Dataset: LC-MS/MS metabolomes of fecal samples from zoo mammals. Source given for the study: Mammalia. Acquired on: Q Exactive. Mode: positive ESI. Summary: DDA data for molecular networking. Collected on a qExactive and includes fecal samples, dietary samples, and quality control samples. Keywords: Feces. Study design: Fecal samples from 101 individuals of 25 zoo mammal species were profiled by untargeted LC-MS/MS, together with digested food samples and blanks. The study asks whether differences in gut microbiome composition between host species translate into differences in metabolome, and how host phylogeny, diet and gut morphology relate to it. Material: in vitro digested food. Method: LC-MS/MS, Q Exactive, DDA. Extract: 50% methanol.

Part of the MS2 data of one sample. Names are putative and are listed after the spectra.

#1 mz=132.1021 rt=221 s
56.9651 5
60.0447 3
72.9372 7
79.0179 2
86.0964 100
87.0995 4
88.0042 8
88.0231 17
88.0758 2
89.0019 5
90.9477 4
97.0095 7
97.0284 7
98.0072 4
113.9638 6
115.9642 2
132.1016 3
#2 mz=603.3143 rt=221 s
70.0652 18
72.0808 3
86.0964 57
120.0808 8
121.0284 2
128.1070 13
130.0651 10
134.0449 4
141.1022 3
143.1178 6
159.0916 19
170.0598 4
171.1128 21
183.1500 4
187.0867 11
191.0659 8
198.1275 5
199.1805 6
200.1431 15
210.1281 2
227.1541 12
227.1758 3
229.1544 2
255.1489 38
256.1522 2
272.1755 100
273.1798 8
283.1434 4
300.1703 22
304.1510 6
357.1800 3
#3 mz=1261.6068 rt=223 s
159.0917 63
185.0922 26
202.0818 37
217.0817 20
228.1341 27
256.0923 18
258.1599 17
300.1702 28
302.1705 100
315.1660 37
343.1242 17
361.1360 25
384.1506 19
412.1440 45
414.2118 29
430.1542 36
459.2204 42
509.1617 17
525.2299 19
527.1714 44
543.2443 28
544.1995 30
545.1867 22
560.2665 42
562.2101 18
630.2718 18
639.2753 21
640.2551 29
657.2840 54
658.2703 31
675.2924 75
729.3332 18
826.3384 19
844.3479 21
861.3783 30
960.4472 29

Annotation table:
1 (132.1021): C6H14NO2+; most likely C6H13NO2 as [M+H]+. No structure assigned. Class: Carboxylic acids and derivatives. Confidence 0.96.
Possible structures for C6H13NO2 [M+H]+ (probability): Leucine, CC(C)CC(N)C(=O)O: 0.49 | Isoleucine, CCC(C)C(N)C(=O)O: 0.08 | Norleucine, CCCCC(N)C(=O)O: 0.03 | other: 0.40
Fragment ions: 86.0964 C5H12N+ (CH2O2 lost) | 132.1016 precursor
2 (603.3143): C29H43N6O8+; most likely C29H42N6O8 as [M+H]+. No structure assigned. Class: Polypeptides. Confidence 1.00.
Fragment ions: 70.0652 C4H8N+ | 86.0964 C5H12N+ | 120.0808 C8H10N+ | 128.1070 C7H14NO+ | 130.0651 C9H8N+ | 134.0449 C4H8NO4+ | 143.1178 C7H15N2O+ | 159.0916 C10H11N2+ | 171.1128 C8H15N2O2+ | 187.0867 C11H11N2O+ | 191.0659 C6H11N2O5+ | 198.1275 C14H16N+ | 199.1805 C11H23N2O+ | 200.1431 C14H18N+ | 227.1541 C15H19N2+ | 255.1489 C16H19N2O+ | 272.1755 C16H22N3O+ | 283.1434 C17H19N2O2+ | 300.1703 C17H22N3O2+ | 304.1510 C12H22N3O6+
3 (1261.6068): Not annotated.
